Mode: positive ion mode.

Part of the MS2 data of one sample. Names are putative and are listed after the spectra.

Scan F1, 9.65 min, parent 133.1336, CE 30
70.0658 5 C4H8N+ (loss of C2H9NO)
72.0814 100 C4H10N+ (loss of C2H7NO)
88.0221 22
98.0969 9 C6H12N+ (loss of H2O + NH3)
116.1072 29 C6H14NO+ (loss of NH3)
Scan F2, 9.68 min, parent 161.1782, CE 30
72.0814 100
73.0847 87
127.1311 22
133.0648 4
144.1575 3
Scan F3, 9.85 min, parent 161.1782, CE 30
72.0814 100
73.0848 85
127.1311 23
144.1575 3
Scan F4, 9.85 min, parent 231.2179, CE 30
58.0658 7 C3H8N+ (loss of C8H19N3O)
63.0075 7
72.0814 100 C4H10N+ (loss of C7H17N3O)
75.0922 22 C3H11N2+ (loss of C8H16N2O)
84.0812 10 C5H10N+ (loss of C6H17N3O)
86.0605 15 C4H8NO+ (loss of C7H19N3)
87.9870 6
112.1123 27 C7H14N+ (loss of C4H13N3O)
125.1074 28 C7H13N2+ (loss of C4H14N2O)
126.0915 32 C7H12NO+ (loss of C4H15N3)
129.1388 32 C7H17N2+ (loss of C4H10N2O)
142.1340 7 C7H16N3+ (loss of C4H11NO)
143.1180 37 C7H15N2O+ (loss of C4H12N2)
146.1652 33 C7H20N3+ (loss of C4H7NO)
196.1804 10 C11H22N3+ (loss of H2O + NH3)
197.1648 8
213.2074 54 C11H25N4+ (loss of H2O)
214.1915 10 C11H24N3O+ (loss of NH3)
231.2178 51 precursor
Scan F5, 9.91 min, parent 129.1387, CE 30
58.0658 13 C3H8N+ (loss of C4H9N)
72.0815 7 C4H10N+ (loss of C3H7N)
84.0813 36 C5H10N+ (loss of C2H7N)
86.0063 3
112.1123 100 C7H14N+ (loss of NH3)
129.1388 34 precursor
Scan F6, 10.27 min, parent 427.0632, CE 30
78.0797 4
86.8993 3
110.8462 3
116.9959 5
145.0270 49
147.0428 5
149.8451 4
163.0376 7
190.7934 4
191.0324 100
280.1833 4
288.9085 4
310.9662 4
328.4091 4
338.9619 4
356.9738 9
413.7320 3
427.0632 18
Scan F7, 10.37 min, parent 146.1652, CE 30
58.0659 8 C3H8N+ (loss of C4H12N2)
72.0815 100 C4H10N+ (*CCCCN)
75.0923 5 C3H11N2+ (loss of C4H9N)
84.0814 6
112.1124 25
118.9676 4
129.1388 7 C7H17N2+ (loss of NH3)
146.1652 4 precursor
Scan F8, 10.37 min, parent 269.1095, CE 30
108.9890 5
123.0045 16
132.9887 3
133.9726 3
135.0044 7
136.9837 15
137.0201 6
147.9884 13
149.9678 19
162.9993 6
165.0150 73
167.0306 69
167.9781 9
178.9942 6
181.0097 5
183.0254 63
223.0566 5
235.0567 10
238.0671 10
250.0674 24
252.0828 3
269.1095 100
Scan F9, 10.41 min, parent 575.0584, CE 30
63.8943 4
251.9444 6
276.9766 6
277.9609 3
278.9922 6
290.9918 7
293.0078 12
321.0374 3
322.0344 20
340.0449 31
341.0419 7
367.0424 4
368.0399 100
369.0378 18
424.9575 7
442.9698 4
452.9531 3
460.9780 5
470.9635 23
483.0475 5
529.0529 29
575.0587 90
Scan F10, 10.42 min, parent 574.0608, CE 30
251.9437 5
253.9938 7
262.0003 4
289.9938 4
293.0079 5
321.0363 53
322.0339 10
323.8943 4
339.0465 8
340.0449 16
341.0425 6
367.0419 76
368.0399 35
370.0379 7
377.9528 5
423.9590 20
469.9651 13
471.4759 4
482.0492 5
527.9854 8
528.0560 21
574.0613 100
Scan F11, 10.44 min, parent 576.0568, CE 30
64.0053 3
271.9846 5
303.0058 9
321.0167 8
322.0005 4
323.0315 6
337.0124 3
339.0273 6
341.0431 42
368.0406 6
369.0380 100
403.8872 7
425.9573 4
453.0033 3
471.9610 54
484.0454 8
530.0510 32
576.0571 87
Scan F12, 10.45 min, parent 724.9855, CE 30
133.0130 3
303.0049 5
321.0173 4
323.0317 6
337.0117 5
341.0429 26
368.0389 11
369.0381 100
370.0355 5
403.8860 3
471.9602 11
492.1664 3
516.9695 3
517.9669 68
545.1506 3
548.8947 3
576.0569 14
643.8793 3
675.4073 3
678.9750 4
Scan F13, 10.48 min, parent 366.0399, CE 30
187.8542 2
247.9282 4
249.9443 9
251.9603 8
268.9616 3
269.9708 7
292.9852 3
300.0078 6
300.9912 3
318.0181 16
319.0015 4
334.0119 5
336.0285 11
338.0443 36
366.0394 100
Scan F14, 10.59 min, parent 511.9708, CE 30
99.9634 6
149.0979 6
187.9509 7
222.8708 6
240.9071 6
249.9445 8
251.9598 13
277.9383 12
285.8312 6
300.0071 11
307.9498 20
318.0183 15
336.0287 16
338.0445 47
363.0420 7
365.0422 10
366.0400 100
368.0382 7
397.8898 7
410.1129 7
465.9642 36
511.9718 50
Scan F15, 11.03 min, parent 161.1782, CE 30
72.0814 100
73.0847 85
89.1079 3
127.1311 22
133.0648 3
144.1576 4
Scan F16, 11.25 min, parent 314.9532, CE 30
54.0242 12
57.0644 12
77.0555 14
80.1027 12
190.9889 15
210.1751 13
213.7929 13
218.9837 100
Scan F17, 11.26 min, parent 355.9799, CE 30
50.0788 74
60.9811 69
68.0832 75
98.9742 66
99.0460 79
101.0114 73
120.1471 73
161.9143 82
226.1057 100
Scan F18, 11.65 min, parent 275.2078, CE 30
58.0659 15 C3H8N+
60.9975 7
72.0814 100 C4H10N+
75.0923 25 C3H11N2+
112.1124 14 C7H14N+ (loss of C5H13N3O3)
119.1611 7
129.1388 13 C7H17N2+ (loss of C5H10N2O3)
141.1020 9 C7H13N2O+ (loss of C5H14N2O2)
146.1651 21 C7H20N3+ (loss of C5H7NO3)
150.8268 7
169.0972 17
170.0811 23
180.0111 8
186.1241 9 C8H16N3O2+ (loss of C4H11NO)
187.1078 54 C8H15N2O3+ (loss of C4H12N2)
212.1077 8
233.7525 7
240.1704 11 C12H22N3O2+ (loss of H2O + NH3)
257.1961 12
258.1810 30 C12H24N3O3+ (loss of NH3)
275.2076 92 precursor

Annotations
F1 (133.1336): Ion C6H17N2O+, likely [M+H]+ of C6H16N2O; structure open. Likely class: Organonitrogen compounds.
Ranked candidates for C6H16N2O [M+H]+: 2-(4-aminobutylamino)ethanol, NCCCCNCCO 17% | other 83%
F2 (161.1782): No confident match or formula.
F3 (161.1782): Not annotated.
F4 (231.2179): Ion C11H27N4O+, likely [M+H]+ of C11H26N4O; structure open.
Ranked candidates for C11H26N4O [M+H]+: NCCCCNCCCNC(=O)CCCN (in silico) 17% | NCCCNCCCCNC(=O)CCCN (in silico) 3% | other 80%
F5 (129.1387): Composition C7H17N2+; not identified further. Likely class: Organonitrogen compounds. Possibly formed in the source.
F6 (427.0632): Unassigned.
F7 (146.1652): [M+H]+ of C7H19N3: spermidine, NCCCCNCCCN. Likely class: Organonitrogen compounds.
Ranked candidates for C7H19N3 [M+H]+: spermidine, NCCCCNCCCN 91% | other 9%
F8 (269.1095): Unassigned.
F9 (575.0584): Not annotated.
F10 (574.0608): Unknown.
F11 (576.0568): No confident match or formula.
F12 (724.9855): No annotation.
F13 (366.0399): Unknown.
F14 (511.9708): Unknown.
F15 (161.1782): No annotation.
F16 (314.9532): Not annotated.
F17 (355.9799): No annotation.
F18 (275.2078): Ion C12H27N4O3+, likely [M+H]+ of C12H26N4O3; structure open. Likely class: Carboxylic acids and derivatives.
Ranked candidates for C12H26N4O3 [M+H]+: NCCCCNCCCNC(=O)CCC(N)C(=O)O (in silico) 17% | NCCCNCCCCNC(=O)CCC(N)C(=O)O 8% | other 75%
